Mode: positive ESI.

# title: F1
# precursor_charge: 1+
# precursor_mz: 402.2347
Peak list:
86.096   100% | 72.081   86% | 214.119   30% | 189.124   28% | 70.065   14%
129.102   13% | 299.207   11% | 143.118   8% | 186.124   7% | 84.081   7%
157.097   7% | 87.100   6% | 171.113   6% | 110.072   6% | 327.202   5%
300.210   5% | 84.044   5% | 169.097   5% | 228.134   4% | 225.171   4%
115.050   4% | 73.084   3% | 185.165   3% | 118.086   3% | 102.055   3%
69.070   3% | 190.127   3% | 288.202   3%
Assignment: Ion C17H32N5O6+, likely [M+H]+ of C17H31N5O6; structure open. tR 1.4 min.
Annotated peaks: 327.202 C15H27N4O4+ (loss of C2H5NO2) | 299.207 C14H27N4O3+ | 228.134 C10H18N3O3+ | 225.171 C11H21N4O+ | 214.119 C9H16N3O3+ | 189.124 C8H17N2O3+ | 186.124 C8H16N3O2+ | 171.113 C8H15N2O2+ | 169.097 C8H13N2O2+ | 157.097 C7H13N2O2+ | 143.118 C7H15N2O+ | 129.102 C6H13N2O+ | 115.050 C4H7N2O2+ | 110.072 C5H8N3+ | 86.096 C5H12N+ | 84.081 C5H10N+ | 84.044 C4H6NO+ | 72.081 C4H10N+ | 70.065 C4H8N+

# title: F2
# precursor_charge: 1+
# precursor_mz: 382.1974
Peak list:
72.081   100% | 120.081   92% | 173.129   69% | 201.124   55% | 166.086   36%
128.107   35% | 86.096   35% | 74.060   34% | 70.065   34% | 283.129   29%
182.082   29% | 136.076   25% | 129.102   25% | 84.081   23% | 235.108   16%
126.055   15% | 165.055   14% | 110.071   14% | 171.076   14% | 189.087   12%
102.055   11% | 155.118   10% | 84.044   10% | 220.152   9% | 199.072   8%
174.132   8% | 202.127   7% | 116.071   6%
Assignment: Ion C18H28N3O6+, likely [M+H]+ of C18H27N3O6; structure open. Likely class: Polypeptides. tR 1.4 min.
Annotated peaks: 283.129 C13H19N2O5+ (loss of C5H9NO) | 235.108 C12H15N2O3+ | 201.124 C9H17N2O3+ | 199.072 C8H11N2O4+ | 189.087 C7H13N2O4+ | 182.082 C9H12NO3+ | 173.129 C8H17N2O2+ | 171.076 C7H11N2O3+ | 166.086 C9H12NO2+ | 165.055 C9H9O3+ | 155.118 C8H15N2O+ | 136.076 C8H10NO+ | 129.102 C6H13N2O+ | 128.107 C7H14NO+ | 126.055 C6H8NO2+ | 120.081 C8H10N+ | 116.071 C5H10NO2+ | 110.071 C5H8N3+ | 102.055 C4H8NO2+ | 86.096 C5H12N+ | 84.081 C5H10N+ | 84.044 C4H6NO+ | 74.060 C3H8NO+ | 72.081 C4H10N+ | 70.065 C4H8N+
Possible structures for C18H27N3O6 [M+H]+ (probability): Val-Thr-Tyr, CC(C)C(N)C(=O)NC(C(=O)NC(Cc1ccc(O)cc1)C(=O)O)C(C)O: 0.52 | Thr-Val-Tyr, CC(C)C(NC(=O)C(N)C(C)O)C(=O)NC(Cc1ccc(O)cc1)C(=O)O: 0.03 | none of these: 0.45

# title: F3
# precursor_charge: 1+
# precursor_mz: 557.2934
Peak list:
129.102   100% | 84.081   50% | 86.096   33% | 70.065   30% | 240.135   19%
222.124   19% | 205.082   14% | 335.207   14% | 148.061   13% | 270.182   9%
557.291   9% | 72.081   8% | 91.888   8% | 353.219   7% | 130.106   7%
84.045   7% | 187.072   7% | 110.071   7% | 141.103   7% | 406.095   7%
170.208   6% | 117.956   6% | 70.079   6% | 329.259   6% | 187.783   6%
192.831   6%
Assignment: Composition C24H41N6O9+; not identified further. Likely class: Polypeptides. tR 1.5 min.
Annotated peaks: 557.291 precursor | 353.219 C17H29N4O4+ | 335.207 C16H31O7+ | 329.259 C21H33N2O+ | 270.182 C13H24N3O3+ | 240.135 C11H18N3O3+ | 222.124 C11H16N3O2+ | 187.072 C7H11N2O4+ | 148.061 C5H10NO4+ | 141.103 C7H13N2O+ | 129.102 C6H13N2O+ | 110.071 C5H8N3+ | 86.096 C5H12N+ | 84.081 C5H10N+ | 84.045 C4H6NO+ | 72.081 C4H10N+ | 70.065 C4H8N+

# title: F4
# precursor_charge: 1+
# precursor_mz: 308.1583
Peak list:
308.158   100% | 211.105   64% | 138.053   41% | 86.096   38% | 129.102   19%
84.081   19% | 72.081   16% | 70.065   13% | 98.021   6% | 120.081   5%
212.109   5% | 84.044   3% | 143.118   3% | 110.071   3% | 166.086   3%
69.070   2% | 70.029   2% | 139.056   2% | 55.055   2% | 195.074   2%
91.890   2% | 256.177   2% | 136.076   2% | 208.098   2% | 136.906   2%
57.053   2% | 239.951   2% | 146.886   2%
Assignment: Ion C13H23N3NaO4+, likely [M+Na]+ of C13H23N3O4; structure open. tR 1.5 min.
Annotated peaks: 308.158 precursor | 211.105 C8H16N2NaO3+ (loss of C5H7NO) | 166.086 C9H12NO2+ | 143.118 C7H15N2O+ | 138.053 C5H9NNaO2+ | 129.102 C6H13N2O+ | 120.081 C8H10N+ | 110.071 C5H8N3+ | 98.021 C2H5NNaO2+ | 86.096 C5H12N+ | 84.081 C5H10N+ | 84.044 C4H6NO+ | 72.081 C4H10N+ | 70.065 C4H8N+

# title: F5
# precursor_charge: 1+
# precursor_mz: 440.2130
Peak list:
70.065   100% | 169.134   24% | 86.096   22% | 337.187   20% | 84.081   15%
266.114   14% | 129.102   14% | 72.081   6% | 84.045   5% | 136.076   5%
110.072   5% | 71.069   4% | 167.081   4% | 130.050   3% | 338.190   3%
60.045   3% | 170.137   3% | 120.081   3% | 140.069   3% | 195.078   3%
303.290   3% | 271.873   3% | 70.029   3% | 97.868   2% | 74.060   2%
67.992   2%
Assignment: Ion C19H30N5O7+, likely [M+H]+ of C19H29N5O7; structure open. Likely class: Polypeptides. tR 1.7 min.
Annotated peaks: 337.187 C16H25N4O4+ | 266.114 C12H16N3O4+ | 169.134 C9H17N2O+ | 136.076 C8H10NO+ | 129.102 C6H13N2O+ | 110.072 C5H8N3+ | 86.096 C5H12N+ | 84.081 C5H10N+ | 84.045 C4H6NO+ | 72.081 C4H10N+ | 70.065 C4H8N+
Possible structures for C19H29N5O7 [M+H]+ (probability): CC(C)C(NC(=O)C1CCCN1C(=O)CNC(=O)C1CCC(=O)N1)C(=O)NCC(=O)O (in silico): 0.22 | none of these: 0.78

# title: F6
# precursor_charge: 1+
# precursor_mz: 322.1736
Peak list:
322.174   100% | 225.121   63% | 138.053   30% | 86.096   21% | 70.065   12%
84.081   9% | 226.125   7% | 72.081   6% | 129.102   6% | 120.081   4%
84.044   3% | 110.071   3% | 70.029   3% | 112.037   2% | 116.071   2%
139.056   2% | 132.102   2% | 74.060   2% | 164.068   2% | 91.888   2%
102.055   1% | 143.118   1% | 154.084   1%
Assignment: Ion C14H25N3NaO4+, likely [M+Na]+ of C14H25N3O4; structure open. tR 1.8 min.
Annotated peaks: 322.174 precursor | 225.121 C9H18N2NaO3+ (loss of C5H7NO) | 138.053 C5H9NNaO2+ | 129.102 C6H13N2O+ | 120.081 C8H10N+ | 110.071 C5H8N3+ | 86.096 C5H12N+ | 84.081 C5H10N+ | 84.044 C4H6NO+ | 72.081 C4H10N+ | 70.065 C4H8N+ | 70.029 C3H4NO+
Possible structures for C14H25N3O4 [M+Na]+ (probability): Leu-Ala-Pro, CC(C)CC(N)C(=O)NC(C)C(=O)N1CCCC1C(=O)O: 0.16 | Ile-Ala-Pro, CCC(C)C(N)C(=O)NC(C)C(=O)N1CCCC1C(=O)O: 0.15 | none of these: 0.69

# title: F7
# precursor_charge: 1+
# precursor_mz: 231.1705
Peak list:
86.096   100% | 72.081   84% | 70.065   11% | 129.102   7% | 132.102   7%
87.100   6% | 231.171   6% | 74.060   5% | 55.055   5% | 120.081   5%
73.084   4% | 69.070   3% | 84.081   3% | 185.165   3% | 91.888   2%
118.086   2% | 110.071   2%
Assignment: Tentative: ValylIsoleucine (C11H22N2O3, [M+H]+), CCC(C)C(NC(=O)C(N)C(C)C)C(=O)O, or a close isomer. The isomer Leucylvaline (CC(C)CC(N)C(=O)NC(C(=O)O)C(C)C) fits about as well. tR 1.9 min.
Annotated peaks: 231.171 precursor | 185.165 C10H21N2O+ (loss of CH2O2) | 132.102 C6H14NO2+ (loss of C5H9NO) | 129.102 C6H13N2O+ | 86.096 C5H12N+ | 84.081 C5H10N+ | 74.060 C3H8NO+ | 72.081 C4H10N+ | 70.065 C4H8N+ | 55.055 C4H7+

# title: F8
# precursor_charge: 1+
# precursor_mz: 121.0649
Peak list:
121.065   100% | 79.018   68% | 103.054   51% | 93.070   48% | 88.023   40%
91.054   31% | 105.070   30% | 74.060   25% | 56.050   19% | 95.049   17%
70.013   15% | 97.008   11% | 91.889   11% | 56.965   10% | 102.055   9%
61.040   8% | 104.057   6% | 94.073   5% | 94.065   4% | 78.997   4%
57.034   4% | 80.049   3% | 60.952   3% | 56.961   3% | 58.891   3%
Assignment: Composition C8H9O+; not identified further. tR 1.9 min.
Annotated peaks: 121.065 precursor | 103.054 C8H7+ (loss of H2O) | 95.049 C6H7O+ (loss of C2H2) | 93.070 C7H9+ (loss of CO) | 91.054 C7H7+ (loss of CH2O) | 79.018 C5H3O+ (loss of C3H6) | 57.034 C3H5O+ (loss of C5H4)

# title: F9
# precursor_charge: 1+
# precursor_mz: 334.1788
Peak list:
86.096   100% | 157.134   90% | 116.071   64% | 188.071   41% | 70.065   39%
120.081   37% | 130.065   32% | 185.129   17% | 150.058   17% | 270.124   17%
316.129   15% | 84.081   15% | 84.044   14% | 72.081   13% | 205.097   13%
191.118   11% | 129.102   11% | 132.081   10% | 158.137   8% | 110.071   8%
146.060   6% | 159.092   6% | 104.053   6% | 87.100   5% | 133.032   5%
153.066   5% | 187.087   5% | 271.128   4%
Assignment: Ion C14H28N3O4S+, likely [M+H]+ of C14H27N3O4S; structure open. tR 2.0 min.
Annotated peaks: 205.097 C11H13N2O2+ | 191.118 C11H15N2O+ | 187.087 C11H11N2O+ | 185.129 C9H17N2O2+ | 159.092 C10H11N2+ | 157.134 C8H17N2O+ | 153.066 C7H9N2O2+ | 150.058 C5H12NO2S+ | 146.060 C9H8NO+ | 133.032 C5H9O2S+ | 132.081 C9H10N+ | 130.065 C9H8N+ | 129.102 C6H13N2O+ | 120.081 C8H10N+ | 116.071 C5H10NO2+ | 110.071 C5H8N3+ | 104.053 C4H10NS+ | 86.096 C5H12N+ | 84.081 C5H10N+ | 84.044 C4H6NO+ | 72.081 C4H10N+ | 70.065 C4H8N+
Possible structures for C14H27N3O4S [M+H]+ (probability): Ala-Ile-Met, CCC(C)C(NC(=O)C(C)N)C(=O)NC(CCSC)C(=O)O: 0.30 | Ala-Leu-Met, CSCCC(NC(=O)C(CC(C)C)NC(=O)C(C)N)C(=O)O: 0.08 | none of these: 0.62

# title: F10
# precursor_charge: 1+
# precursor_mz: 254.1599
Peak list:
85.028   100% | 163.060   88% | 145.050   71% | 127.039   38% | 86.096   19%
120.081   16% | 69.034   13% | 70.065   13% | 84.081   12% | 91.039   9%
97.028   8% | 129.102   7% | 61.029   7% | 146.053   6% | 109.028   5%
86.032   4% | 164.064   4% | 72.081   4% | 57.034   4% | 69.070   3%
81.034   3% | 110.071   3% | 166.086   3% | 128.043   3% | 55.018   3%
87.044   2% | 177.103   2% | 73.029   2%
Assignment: Ion C10H24NO6+, likely [M+NH4]+ of C10H20O6; structure open. tR 2.1 min.
Annotated peaks: 127.039 C6H7O3+ | 109.028 C6H5O2+ | 97.028 C5H5O2+ | 91.039 C3H7O3+ | 85.028 C4H5O2+ | 69.034 C4H5O+ | 61.029 C2H5O2+
Possible structures for C10H20O6 [M+NH4]+ (probability): n-butyl-beta-d-fructopyranoside, CCCCOC1(CO)OCC(O)C(O)C1O: 0.11 | Butyl-a-glucopyranoside, CCCCOC1OC(CO)C(O)C(O)C1O: 0.07 | none of these: 0.82

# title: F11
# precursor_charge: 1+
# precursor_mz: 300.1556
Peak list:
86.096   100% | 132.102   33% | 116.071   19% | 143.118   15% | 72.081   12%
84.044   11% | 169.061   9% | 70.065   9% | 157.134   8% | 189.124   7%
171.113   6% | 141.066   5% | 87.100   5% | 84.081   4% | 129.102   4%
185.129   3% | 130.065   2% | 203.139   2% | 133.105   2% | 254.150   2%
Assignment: Ion C13H22N3O5+, likely [M+H]+ of C13H21N3O5; structure open. tR 2.2 min.
Annotated peaks: 189.124 C8H17N2O3+ | 171.113 C8H15N2O2+ | 169.061 C7H9N2O3+ | 157.134 C8H17N2O+ | 143.118 C7H15N2O+ | 141.066 C6H9N2O2+ | 132.102 C6H14NO2+ | 116.071 C5H10NO2+ | 86.096 C5H12N+ | 84.044 C4H6NO+ | 72.081 C4H10N+ | 70.065 C4H8N+
Possible structures for C13H21N3O5 [M+H]+ (probability): CCC(C)C(NC(=O)CNC(=O)C1CCC(=O)N1)C(=O)O (in silico): 0.13 | none of these: 0.87

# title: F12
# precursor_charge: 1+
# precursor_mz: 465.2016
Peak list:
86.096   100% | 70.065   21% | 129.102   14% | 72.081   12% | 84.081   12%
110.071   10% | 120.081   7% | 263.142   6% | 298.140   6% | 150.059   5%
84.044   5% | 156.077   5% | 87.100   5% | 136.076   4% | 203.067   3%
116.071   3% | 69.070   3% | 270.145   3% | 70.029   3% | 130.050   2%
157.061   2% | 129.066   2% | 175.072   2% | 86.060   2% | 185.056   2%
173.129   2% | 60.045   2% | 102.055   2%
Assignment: Ion C18H33N4O8S+, likely [M+H]+ of C18H32N4O8S; structure open. Likely class: Polypeptides. tR 2.3 min.
Annotated peaks: 298.140 C13H20N3O5+ | 263.142 C11H23N2O3S+ | 156.077 C6H10N3O2+ | 150.059 C5H12NO2S+ | 136.076 C8H10NO+ | 129.102 C6H13N2O+ | 120.081 C8H10N+ | 110.071 C5H8N3+ | 86.096 C5H12N+ | 84.081 C5H10N+ | 84.044 C4H6NO+ | 72.081 C4H10N+ | 70.065 C4H8N+

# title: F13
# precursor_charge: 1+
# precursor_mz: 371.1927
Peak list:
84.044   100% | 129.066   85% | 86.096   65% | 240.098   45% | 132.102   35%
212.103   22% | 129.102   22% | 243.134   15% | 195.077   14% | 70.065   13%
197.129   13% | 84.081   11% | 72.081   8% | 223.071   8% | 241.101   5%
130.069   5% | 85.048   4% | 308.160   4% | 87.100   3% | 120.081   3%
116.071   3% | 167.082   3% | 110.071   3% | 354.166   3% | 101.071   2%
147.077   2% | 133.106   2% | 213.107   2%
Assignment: Ion C16H27N4O6+, likely [M+H]+ of C16H26N4O6; structure open. tR 2.3 min.
Annotated peaks: 243.134 C11H19N2O4+ | 240.098 C10H14N3O4+ | 223.071 C10H11N2O4+ | 212.103 C9H14N3O3+ | 197.129 C10H17N2O2+ | 195.077 C9H11N2O3+ | 132.102 C6H14NO2+ | 129.102 C6H13N2O+ | 129.066 C5H9N2O2+ | 86.096 C5H12N+ | 84.081 C5H10N+ | 84.044 C4H6NO+ | 72.081 C4H10N+ | 70.065 C4H8N+
Possible structures for C16H26N4O6 [M+H]+ (probability): CC(C)CC(NC(=O)C(CCC(N)=O)NC(=O)C1CCC(=O)N1)C(=O)O (in silico): 0.09 | CCC(C)C(NC(=O)C(CCC(N)=O)NC(=O)C1CCC(=O)N1)C(=O)O (in silico): 0.03 | none of these: 0.88

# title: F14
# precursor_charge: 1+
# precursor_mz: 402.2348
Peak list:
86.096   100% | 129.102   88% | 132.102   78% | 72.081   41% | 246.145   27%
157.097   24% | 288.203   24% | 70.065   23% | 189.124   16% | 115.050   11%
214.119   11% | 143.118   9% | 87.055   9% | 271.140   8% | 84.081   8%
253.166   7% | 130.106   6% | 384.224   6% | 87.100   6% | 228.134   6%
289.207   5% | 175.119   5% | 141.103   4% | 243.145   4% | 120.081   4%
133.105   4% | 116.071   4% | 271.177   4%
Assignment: Ion C17H32N5O6+, likely [M+H]+ of C17H31N5O6; structure open. tR 2.3 min.
Annotated peaks: 384.224 C17H30N5O5+ (loss of H2O) | 288.203 C12H26N5O3+ | 271.140 C11H19N4O4+ | 246.145 C10H20N3O4+ | 243.145 C10H19N4O3+ | 228.134 C10H18N3O3+ | 214.119 C9H16N3O3+ | 189.124 C8H17N2O3+ | 175.119 C6H15N4O2+ | 157.097 C7H13N2O2+ | 143.118 C7H15N2O+ | 141.103 C7H13N2O+ | 132.102 C6H14NO2+ | 129.102 C6H13N2O+ | 120.081 C8H10N+ | 115.050 C4H7N2O2+ | 87.055 C3H7N2O+ | 86.096 C5H12N+ | 84.081 C5H10N+ | 72.081 C4H10N+ | 70.065 C4H8N+
Possible structures for C17H31N5O6 [M+H]+ (probability): CC(C)CC(NC(=O)CNC(=O)CNC(=O)C(NC(=O)CN)C(C)C)C(=O)O (in silico): 0.19 | none of these: 0.81

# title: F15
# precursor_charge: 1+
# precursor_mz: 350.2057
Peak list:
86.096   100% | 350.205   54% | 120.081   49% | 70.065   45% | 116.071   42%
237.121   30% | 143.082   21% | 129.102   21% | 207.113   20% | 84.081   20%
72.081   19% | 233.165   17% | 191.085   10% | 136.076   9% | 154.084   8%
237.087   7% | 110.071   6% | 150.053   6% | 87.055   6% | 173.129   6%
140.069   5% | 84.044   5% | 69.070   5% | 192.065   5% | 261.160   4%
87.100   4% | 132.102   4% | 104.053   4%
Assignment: Unassigned. tR 2.3 min.

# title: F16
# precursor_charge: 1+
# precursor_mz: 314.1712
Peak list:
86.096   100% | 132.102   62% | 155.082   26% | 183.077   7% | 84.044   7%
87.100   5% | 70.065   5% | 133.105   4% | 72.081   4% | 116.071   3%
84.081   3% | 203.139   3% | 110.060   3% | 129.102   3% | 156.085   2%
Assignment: Ion C14H24N3O5+, likely [M+H]+ of C14H23N3O5; structure open. tR 2.3 min.
Annotated peaks: 183.077 C8H11N2O3+ | 155.082 C7H11N2O2+ | 132.102 C6H14NO2+ | 86.096 C5H12N+ | 84.044 C4H6NO+ | 72.081 C4H10N+ | 70.065 C4H8N+
Possible structures for C14H23N3O5 [M+H]+ (probability): CCC(C)C(NC(=O)C(C)NC(=O)C1CCC(=O)N1)C(=O)O (in silico): 0.08 | CC(C)CC(NC(=O)C(C)NC(=O)C1CCC(=O)N1)C(=O)O (in silico): 0.03 | none of these: 0.89

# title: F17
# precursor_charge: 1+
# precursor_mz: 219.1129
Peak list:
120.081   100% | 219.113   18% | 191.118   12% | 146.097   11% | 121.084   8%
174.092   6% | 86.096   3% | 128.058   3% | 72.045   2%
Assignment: Composition C12H15N2O2+; not identified further. tR 2.3 min.
Annotated peaks: 219.113 precursor | 191.118 C11H15N2O+ (loss of CO) | 174.092 C11H12NO+ (loss of CH3NO) | 146.097 C10H12N+ (loss of C2H3NO2) | 120.081 C8H10N+ (loss of C4H5NO2)
Possible structures for C12H14N2O2 [M+H]+ (probability): Cyclo(L-Phe-Ala), CC1NC(=O)C(Cc2ccccc2)NC1=O: 0.46 | none of these: 0.54

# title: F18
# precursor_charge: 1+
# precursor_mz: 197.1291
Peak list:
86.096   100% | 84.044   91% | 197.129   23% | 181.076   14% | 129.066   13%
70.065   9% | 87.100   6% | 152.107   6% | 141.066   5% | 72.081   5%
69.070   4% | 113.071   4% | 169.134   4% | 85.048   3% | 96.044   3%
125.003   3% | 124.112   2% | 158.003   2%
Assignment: Composition C10H17N2O2+; not identified further. May be an in-source fragment. tR 2.3 min.
Annotated peaks: 197.129 precursor | 152.107 C9H14NO+ (loss of CH3NO) | 141.066 C6H9N2O2+ (loss of C4H8) | 129.066 C5H9N2O2+ (loss of C5H8) | 86.096 C5H12N+ | 84.044 C4H6NO+ | 72.081 C4H10N+ | 70.065 C4H8N+ | 69.070 C5H9+

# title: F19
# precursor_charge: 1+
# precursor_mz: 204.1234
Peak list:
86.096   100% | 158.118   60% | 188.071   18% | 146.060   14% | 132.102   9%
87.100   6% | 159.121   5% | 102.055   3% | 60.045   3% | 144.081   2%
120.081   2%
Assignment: Composition C9H18NO4+; not identified further. tR 2.6 min.
Annotated peaks: 158.118 C8H16NO2+ (loss of CH2O2) | 132.102 C6H14NO2+ (loss of C3H4O2) | 86.096 C5H12N+

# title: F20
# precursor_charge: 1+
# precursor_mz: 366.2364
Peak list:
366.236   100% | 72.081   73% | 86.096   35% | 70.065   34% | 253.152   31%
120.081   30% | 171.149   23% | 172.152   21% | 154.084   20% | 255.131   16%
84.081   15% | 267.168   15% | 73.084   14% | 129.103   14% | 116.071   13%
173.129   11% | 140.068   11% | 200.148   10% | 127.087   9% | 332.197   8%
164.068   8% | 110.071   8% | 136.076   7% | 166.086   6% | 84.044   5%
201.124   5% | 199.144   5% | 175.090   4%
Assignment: Ion C17H33N3NaO4+, likely [M+Na]+ of C17H33N3O4; structure open. tR 2.6 min.
Annotated peaks: 366.236 precursor | 267.168 C12H24N2NaO3+ (loss of C5H9NO) | 255.131 C10H20N2NaO4+ | 253.152 C11H22N2NaO3+ | 201.124 C9H17N2O3+ | 199.144 C10H19N2O2+ | 173.129 C8H17N2O2+ | 171.149 C9H19N2O+ | 166.086 C9H12NO2+ | 164.068 C7H11NNaO2+ | 154.084 C6H13NNaO2+ | 140.068 C5H11NNaO2+ | 136.076 C8H10NO+ | 129.103 C6H13N2O+ | 127.087 C6H11N2O+ | 120.081 C8H10N+ | 116.071 C5H10NO2+ | 110.071 C5H8N3+ | 86.096 C5H12N+ | 84.081 C5H10N+ | 84.044 C4H6NO+ | 72.081 C4H10N+ | 70.065 C4H8N+

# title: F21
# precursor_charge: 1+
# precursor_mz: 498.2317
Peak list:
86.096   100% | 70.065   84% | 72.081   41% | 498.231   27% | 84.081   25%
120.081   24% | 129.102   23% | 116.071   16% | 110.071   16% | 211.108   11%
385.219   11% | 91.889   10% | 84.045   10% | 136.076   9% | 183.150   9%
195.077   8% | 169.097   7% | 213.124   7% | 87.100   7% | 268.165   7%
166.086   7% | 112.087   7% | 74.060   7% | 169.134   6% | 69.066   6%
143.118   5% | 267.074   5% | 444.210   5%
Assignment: Ion C23H33N5NaO6+, likely [M+Na]+ of C23H33N5O6; structure open. Another ion of the same compound would help confirm this. tR 2.7 min.
Annotated peaks: 498.231 precursor | 444.210 C21H31N3NaO6+ (loss of C2H2N2) | 268.165 C13H22N3O3+ | 213.124 C10H17N2O3+ | 211.108 C10H15N2O3+ | 195.077 C9H11N2O3+ | 183.150 C10H19N2O+ | 169.134 C9H17N2O+ | 169.097 C8H13N2O2+ | 166.086 C9H12NO2+ | 143.118 C7H15N2O+ | 136.076 C8H10NO+ | 129.102 C6H13N2O+ | 120.081 C8H10N+ | 116.071 C5H10NO2+ | 112.087 C5H10N3+ | 110.071 C5H8N3+ | 86.096 C5H12N+ | 84.081 C5H10N+ | 84.045 C4H6NO+ | 74.060 C3H8NO+ | 72.081 C4H10N+ | 70.065 C4H8N+

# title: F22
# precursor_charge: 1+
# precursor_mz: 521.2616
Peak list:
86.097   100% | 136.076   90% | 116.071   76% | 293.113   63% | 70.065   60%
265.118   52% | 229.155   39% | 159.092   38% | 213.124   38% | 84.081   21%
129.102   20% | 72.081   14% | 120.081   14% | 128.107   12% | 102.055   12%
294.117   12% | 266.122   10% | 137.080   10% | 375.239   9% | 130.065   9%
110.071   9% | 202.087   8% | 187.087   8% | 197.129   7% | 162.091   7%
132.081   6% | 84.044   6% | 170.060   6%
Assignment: Ion C25H37N4O8+, likely [M+H]+ of C25H36N4O8; structure open. Likely class: Carboxylic acids and derivatives. tR 2.7 min.
Annotated peaks: 293.113 C14H17N2O5+ | 265.118 C13H17N2O4+ | 229.155 C11H21N2O3+ | 213.124 C10H17N2O3+ | 202.087 C12H12NO2+ | 197.129 C10H17N2O2+ | 187.087 C11H11N2O+ | 170.060 C11H8NO+ | 162.091 C10H12NO+ | 159.092 C10H11N2+ | 136.076 C8H10NO+ | 132.081 C9H10N+ | 130.065 C9H8N+ | 129.102 C6H13N2O+ | 128.107 C7H14NO+ | 120.081 C8H10N+ | 116.071 C5H10NO2+ | 110.071 C5H8N3+ | 102.055 C4H8NO2+ | 86.097 C5H12N+ | 84.081 C5H10N+ | 84.044 C4H6NO+ | 72.081 C4H10N+ | 70.065 C4H8N+
Possible structures for C25H36N4O8 [M+H]+ (probability): CCC(C)C(NC(=O)C(CCC(=O)O)NC(=O)C(N)Cc1ccc(O)cc1)C(=O)N1CCCC1C(=O)O (in silico): 0.08 | CC(C)CC(NC(=O)C(CCC(=O)O)NC(=O)C(N)Cc1ccc(O)cc1)C(=O)N1CCCC1C(=O)O (in silico): 0.07 | none of these: 0.85

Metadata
Sample origin: Bacteroides vulgatus
Acquired on: Q Exactive
Study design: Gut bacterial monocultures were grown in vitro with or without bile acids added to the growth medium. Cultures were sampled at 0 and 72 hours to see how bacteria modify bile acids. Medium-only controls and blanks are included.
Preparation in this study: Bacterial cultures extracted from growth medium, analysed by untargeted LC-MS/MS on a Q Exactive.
Sample metadata: material: bacterial culture; time: 72 h; strain: G000012825 | Phocaeicola vulgatus ATCC 8482; treatment: bile acids added
Title: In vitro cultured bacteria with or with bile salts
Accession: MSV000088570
